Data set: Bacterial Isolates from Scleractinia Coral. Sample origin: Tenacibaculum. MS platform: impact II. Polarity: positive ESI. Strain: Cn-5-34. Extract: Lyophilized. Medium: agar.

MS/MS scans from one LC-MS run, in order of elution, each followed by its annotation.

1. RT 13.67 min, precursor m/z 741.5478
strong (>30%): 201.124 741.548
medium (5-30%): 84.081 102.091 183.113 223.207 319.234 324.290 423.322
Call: No annotation.

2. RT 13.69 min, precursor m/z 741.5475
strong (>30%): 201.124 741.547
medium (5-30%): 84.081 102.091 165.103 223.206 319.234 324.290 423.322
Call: Unknown.

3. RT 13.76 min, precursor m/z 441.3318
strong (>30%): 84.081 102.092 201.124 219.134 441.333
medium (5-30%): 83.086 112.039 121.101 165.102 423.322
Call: Level 4: C24H44N2O5 | [M+H]+.
Peak formulas, by exact mass: m/z 441.333 C24H45N2O5+ precursor | m/z 423.322 C24H43N2O4+ (loss of H2O) | m/z 219.134 C9H19N2O4+ | m/z 121.101 C9H13+ | m/z 112.039 C5H6NO2+ | m/z 102.092 C5H12NO+ | m/z 84.081 C5H10N+ | m/z 83.086 C6H11+

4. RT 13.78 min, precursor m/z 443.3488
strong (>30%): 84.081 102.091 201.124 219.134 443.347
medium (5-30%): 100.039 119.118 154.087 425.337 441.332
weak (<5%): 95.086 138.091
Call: Ion C24H47N2O5+, likely [M+H]+ of C24H46N2O5; structure open. (p = 0.72).
Peak formulas, by exact mass: m/z 443.347 C24H47N2O5+ precursor | m/z 425.337 C24H45N2O4+ (loss of H2O) | m/z 219.134 C9H19N2O4+ | m/z 154.087 C8H12NO2+ | m/z 138.091 C8H12NO+ | m/z 119.118 C5H15N2O+ | m/z 102.091 C5H12NO+ | m/z 100.039 C4H6NO2+ | m/z 95.086 C7H11+ | m/z 84.081 C5H10N+

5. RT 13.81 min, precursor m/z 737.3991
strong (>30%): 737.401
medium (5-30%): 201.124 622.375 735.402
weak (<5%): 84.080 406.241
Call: Unknown.

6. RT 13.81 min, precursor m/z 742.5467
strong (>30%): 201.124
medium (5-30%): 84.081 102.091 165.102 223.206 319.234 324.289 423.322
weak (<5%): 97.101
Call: No confident match or formula.

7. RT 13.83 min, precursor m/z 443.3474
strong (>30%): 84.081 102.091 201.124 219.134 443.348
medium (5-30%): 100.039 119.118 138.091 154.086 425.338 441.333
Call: Ion C24H47N2O5+, likely [M+H]+ of C24H46N2O5; structure open. (p = 0.72).
Peak formulas, by exact mass: m/z 443.348 C24H47N2O5+ precursor | m/z 425.338 C24H45N2O4+ (loss of H2O) | m/z 219.134 C9H19N2O4+ | m/z 154.086 C8H12NO2+ | m/z 138.091 C8H12NO+ | m/z 119.118 C5H15N2O+ | m/z 102.091 C5H12NO+ | m/z 100.039 C4H6NO2+ | m/z 84.081 C5H10N+

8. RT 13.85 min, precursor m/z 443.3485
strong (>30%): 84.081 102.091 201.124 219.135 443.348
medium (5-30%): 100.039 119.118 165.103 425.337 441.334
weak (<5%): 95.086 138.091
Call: Ion C24H47N2O5+, likely [M+H]+ of C24H46N2O5; structure open. (p = 0.72).
Peak formulas, by exact mass: m/z 443.348 C24H47N2O5+ precursor | m/z 425.337 C24H45N2O4+ (loss of H2O) | m/z 219.135 C9H19N2O4+ | m/z 138.091 C8H12NO+ | m/z 119.118 C5H15N2O+ | m/z 102.091 C5H12NO+ | m/z 100.039 C4H6NO2+ | m/z 95.086 C7H11+ | m/z 84.081 C5H10N+

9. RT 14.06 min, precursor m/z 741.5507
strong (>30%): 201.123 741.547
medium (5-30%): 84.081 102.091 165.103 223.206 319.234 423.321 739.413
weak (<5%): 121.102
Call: Unknown.

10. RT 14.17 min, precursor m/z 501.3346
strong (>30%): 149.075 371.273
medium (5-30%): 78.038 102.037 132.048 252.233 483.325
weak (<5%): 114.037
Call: Ion C26H49N2O5S+, likely [M+H]+ of C26H48N2O5S; structure open. Likely class: Fatty Acyls. (p = 0.98).
Peak formulas, by exact mass: m/z 483.325 C26H47N2O4S+ (loss of H2O) | m/z 371.273 C20H39N2O2S+ (loss of C6H10O3) | m/z 252.233 C16H30NO+ | m/z 149.075 C5H13N2OS+ | m/z 132.048 C5H10NOS+ | m/z 114.037 C5H8NS+ | m/z 102.037 C4H8NS+ | m/z 78.038 C2H8NS+
Possible structures for C26H48N2O5S [M+H]+ (probability): 0.10 CCCCCC=CCCCCCCCC(=O)SCCNC(=O)CCNC(=O)C(O)C(C)(C)CO (in silico) | 0.90 something else

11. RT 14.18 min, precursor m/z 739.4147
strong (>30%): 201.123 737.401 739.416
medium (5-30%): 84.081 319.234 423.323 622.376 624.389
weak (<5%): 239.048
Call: No confident match or formula.

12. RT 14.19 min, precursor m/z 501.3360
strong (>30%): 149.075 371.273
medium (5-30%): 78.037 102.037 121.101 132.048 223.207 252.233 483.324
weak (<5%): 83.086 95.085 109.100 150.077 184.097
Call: Ion C26H49N2O5S+, likely [M+H]+ of C26H48N2O5S; structure open. Likely class: Fatty Acyls. (p = 0.98).
Peak formulas, by exact mass: m/z 483.324 C26H47N2O4S+ (loss of H2O) | m/z 371.273 C20H39N2O2S+ (loss of C6H10O3) | m/z 252.233 C16H30NO+ | m/z 223.207 C15H27O+ | m/z 184.097 C9H14NO3+ | m/z 149.075 C5H13N2OS+ | m/z 132.048 C5H10NOS+ | m/z 121.101 C9H13+ | m/z 109.100 C8H13+ | m/z 102.037 C4H8NS+ | m/z 95.085 C7H11+ | m/z 83.086 C6H11+ | m/z 78.037 C2H8NS+
Possible structures for C26H48N2O5S [M+H]+ (probability): 0.10 CCCCCC=CCCCCCCCC(=O)SCCNC(=O)CCNC(=O)C(O)C(C)(C)CO (in silico) | 0.90 something else

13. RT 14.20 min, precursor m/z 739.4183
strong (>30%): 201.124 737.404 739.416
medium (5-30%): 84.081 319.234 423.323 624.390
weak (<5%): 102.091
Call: Unassigned.

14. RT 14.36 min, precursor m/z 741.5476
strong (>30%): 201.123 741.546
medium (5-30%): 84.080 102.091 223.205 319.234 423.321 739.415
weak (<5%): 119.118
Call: Unassigned.

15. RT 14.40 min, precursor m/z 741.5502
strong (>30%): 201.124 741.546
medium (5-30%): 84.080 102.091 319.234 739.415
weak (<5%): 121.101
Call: Unknown.

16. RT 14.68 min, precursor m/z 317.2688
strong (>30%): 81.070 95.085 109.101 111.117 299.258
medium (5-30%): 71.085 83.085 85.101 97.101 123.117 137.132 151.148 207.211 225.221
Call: Lipid MG 15:0 (C18H36O4, [M+H]+); chains and positions are not fixed. (p = 0.97).
Peak formulas, by exact mass: m/z 299.258 C18H35O3+ (loss of H2O) | m/z 225.221 C15H29O+ (loss of C3H8O3) | m/z 207.211 C15H27+ (loss of C3H10O4) | m/z 151.148 C11H19+ (loss of C7H18O4) | m/z 137.132 C10H17+ (loss of C8H20O4) | m/z 123.117 C9H15+ (loss of C9H22O4) | m/z 111.117 C8H15+ | m/z 109.101 C8H13+ | m/z 97.101 C7H13+ | m/z 95.085 C7H11+ | m/z 85.101 C6H13+ | m/z 83.085 C6H11+ | m/z 81.070 C6H9+ | m/z 71.085 C5H11+

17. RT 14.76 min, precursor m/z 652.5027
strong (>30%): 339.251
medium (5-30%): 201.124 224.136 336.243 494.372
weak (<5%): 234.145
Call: Not annotated.

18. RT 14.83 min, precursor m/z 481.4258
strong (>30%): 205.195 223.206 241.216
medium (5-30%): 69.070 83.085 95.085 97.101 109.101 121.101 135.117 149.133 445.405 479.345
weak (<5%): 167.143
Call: The ion is C30H57O4+. (p = 0.94).
Peak formulas, by exact mass: m/z 445.405 C30H53O2+ (loss of 2 H2O) | m/z 241.216 C15H29O2+ | m/z 223.206 C15H27O+ | m/z 205.195 C15H25+ | m/z 167.143 C11H19O+ | m/z 149.133 C11H17+ | m/z 135.117 C10H15+ | m/z 121.101 C9H13+ | m/z 109.101 C8H13+ | m/z 97.101 C7H13+ | m/z 95.085 C7H11+ | m/z 83.085 C6H11+ | m/z 69.070 C5H9+

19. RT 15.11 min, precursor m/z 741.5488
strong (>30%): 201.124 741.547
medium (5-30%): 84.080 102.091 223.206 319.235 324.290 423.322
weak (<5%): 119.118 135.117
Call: Unassigned.

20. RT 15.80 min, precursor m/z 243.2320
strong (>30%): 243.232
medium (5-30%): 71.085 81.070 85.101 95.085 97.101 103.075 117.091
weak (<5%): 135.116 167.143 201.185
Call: The ion is C15H31O2+. Likely class: Fatty Acyls. (p = 1.00).
Peak formulas, by exact mass: m/z 243.232 C15H31O2+ precursor | m/z 201.185 C12H25O2+ (loss of C3H6) | m/z 117.091 C6H13O2+ (loss of C9H18) | m/z 103.075 C5H11O2+ (loss of C10H20) | m/z 97.101 C7H13+ (loss of C8H18O2) | m/z 95.085 C7H11+ (loss of C8H20O2) | m/z 85.101 C6H13+ (loss of C9H18O2) | m/z 81.070 C6H9+ (loss of C9H22O2) | m/z 71.085 C5H11+ (loss of C10H20O2)

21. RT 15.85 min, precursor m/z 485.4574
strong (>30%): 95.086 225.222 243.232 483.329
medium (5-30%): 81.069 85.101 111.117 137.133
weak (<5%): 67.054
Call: The ion is C30H61O4+. (p = 0.99).
Peak formulas, by exact mass: m/z 243.232 C15H31O2+ | m/z 225.222 C15H29O+ | m/z 137.133 C10H17+ | m/z 111.117 C8H15+ | m/z 95.086 C7H11+ | m/z 85.101 C6H13+ | m/z 81.069 C6H9+ | m/z 67.054 C5H7+

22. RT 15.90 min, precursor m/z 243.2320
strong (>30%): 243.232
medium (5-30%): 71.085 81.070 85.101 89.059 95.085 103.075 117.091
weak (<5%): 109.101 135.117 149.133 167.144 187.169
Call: The ion is C15H31O2+. Likely class: Fatty Acyls. (p = 1.00).
Peak formulas, by exact mass: m/z 243.232 C15H31O2+ precursor | m/z 187.169 C11H23O2+ (loss of C4H8) | m/z 117.091 C6H13O2+ (loss of C9H18) | m/z 109.101 C8H13+ (loss of C7H18O2) | m/z 103.075 C5H11O2+ (loss of C10H20) | m/z 95.085 C7H11+ (loss of C8H20O2) | m/z 85.101 C6H13+ (loss of C9H18O2) | m/z 81.070 C6H9+ (loss of C9H22O2) | m/z 71.085 C5H11+ (loss of C10H20O2)

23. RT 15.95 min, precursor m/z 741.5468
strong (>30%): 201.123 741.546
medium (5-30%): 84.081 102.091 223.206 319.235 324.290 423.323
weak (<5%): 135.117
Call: Unassigned.

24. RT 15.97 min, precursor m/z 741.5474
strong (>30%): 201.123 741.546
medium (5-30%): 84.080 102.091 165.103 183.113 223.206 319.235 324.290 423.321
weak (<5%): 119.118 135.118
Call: No annotation.

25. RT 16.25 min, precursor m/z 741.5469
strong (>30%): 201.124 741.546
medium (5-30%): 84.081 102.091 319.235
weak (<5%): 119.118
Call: Unassigned.

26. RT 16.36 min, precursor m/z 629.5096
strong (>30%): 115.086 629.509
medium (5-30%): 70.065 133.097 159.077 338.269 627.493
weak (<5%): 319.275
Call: The ion is C35H69N2O7+. This ion alone may not settle the call. (p = 0.91).
Peak formulas, by exact mass: m/z 629.509 C35H69N2O7+ precursor | m/z 338.269 C20H36NO3+ | m/z 319.275 C20H35N2O+ | m/z 159.077 C6H11N2O3+ | m/z 133.097 C5H13N2O2+ | m/z 115.086 C5H11N2O+ | m/z 70.065 C4H8N+

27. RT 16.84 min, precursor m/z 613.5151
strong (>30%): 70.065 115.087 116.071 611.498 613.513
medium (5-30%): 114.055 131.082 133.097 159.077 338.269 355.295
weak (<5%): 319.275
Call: Ion C35H69N2O6+, likely [M+H]+ of C35H68N2O6; structure open. Likely class: Carboxylic acids and derivatives. (p = 0.96).
Peak formulas, by exact mass: m/z 613.513 C35H69N2O6+ precursor | m/z 355.295 C20H39N2O3+ | m/z 338.269 C20H36NO3+ | m/z 319.275 C20H35N2O+ | m/z 159.077 C6H11N2O3+ | m/z 133.097 C5H13N2O2+ | m/z 131.082 C5H11N2O2+ | m/z 116.071 C5H10NO2+ | m/z 115.087 C5H11N2O+ | m/z 114.055 C5H8NO2+ | m/z 70.065 C4H8N+
Possible structures for C35H68N2O6 [M+H]+ (probability): 0.17 CC(C)CCCCCCCCCC(O)CC(=O)OC(CCCCCCCCCC(C)C)CC(=O)NC(CCCN)C(=O)O (in silico) | 0.83 something else

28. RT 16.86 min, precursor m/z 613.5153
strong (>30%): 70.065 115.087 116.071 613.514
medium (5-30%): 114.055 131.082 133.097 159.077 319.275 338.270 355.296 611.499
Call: Ion C35H69N2O6+, likely [M+H]+ of C35H68N2O6; structure open. Likely class: Carboxylic acids and derivatives. (p = 0.97).
Peak formulas, by exact mass: m/z 613.514 C35H69N2O6+ precursor | m/z 355.296 C20H39N2O3+ | m/z 338.270 C20H36NO3+ | m/z 319.275 C20H35N2O+ | m/z 159.077 C6H11N2O3+ | m/z 133.097 C5H13N2O2+ | m/z 131.082 C5H11N2O2+ | m/z 116.071 C5H10NO2+ | m/z 115.087 C5H11N2O+ | m/z 114.055 C5H8NO2+ | m/z 70.065 C4H8N+
Possible structures for C35H68N2O6 [M+H]+ (probability): 0.17 CC(C)CCCCCCCCCC(O)CC(=O)OC(CCCCCCCCCC(C)C)CC(=O)NC(CCCN)C(=O)O (in silico) | 0.83 something else

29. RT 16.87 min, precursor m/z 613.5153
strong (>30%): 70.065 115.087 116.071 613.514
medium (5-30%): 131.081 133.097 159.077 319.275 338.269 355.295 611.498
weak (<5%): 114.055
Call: Ion C35H69N2O6+, likely [M+H]+ of C35H68N2O6; structure open. Likely class: Carboxylic acids and derivatives. (p = 0.97).
Peak formulas, by exact mass: m/z 613.514 C35H69N2O6+ precursor | m/z 355.295 C20H39N2O3+ | m/z 338.269 C20H36NO3+ | m/z 319.275 C20H35N2O+ | m/z 159.077 C6H11N2O3+ | m/z 133.097 C5H13N2O2+ | m/z 131.081 C5H11N2O2+ | m/z 116.071 C5H10NO2+ | m/z 115.087 C5H11N2O+ | m/z 114.055 C5H8NO2+ | m/z 70.065 C4H8N+
Possible structures for C35H68N2O6 [M+H]+ (probability): 0.17 CC(C)CCCCCCCCCC(O)CC(=O)OC(CCCCCCCCCC(C)C)CC(=O)NC(CCCN)C(=O)O (in silico) | 0.83 something else

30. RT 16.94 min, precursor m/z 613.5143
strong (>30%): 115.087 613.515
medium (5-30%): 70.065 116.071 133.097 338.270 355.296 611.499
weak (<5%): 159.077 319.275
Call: Ion C35H69N2O6+, likely [M+H]+ of C35H68N2O6; structure open. Likely class: Carboxylic acids and derivatives. (p = 0.98).
Peak formulas, by exact mass: m/z 613.515 C35H69N2O6+ precursor | m/z 355.296 C20H39N2O3+ | m/z 338.270 C20H36NO3+ | m/z 319.275 C20H35N2O+ | m/z 159.077 C6H11N2O3+ | m/z 133.097 C5H13N2O2+ | m/z 116.071 C5H10NO2+ | m/z 115.087 C5H11N2O+ | m/z 70.065 C4H8N+
Possible structures for C35H68N2O6 [M+H]+ (probability): 0.17 CC(C)CCCCCCCCCC(O)CC(=O)OC(CCCCCCCCCC(C)C)CC(=O)NC(CCCN)C(=O)O (in silico) | 0.83 something else
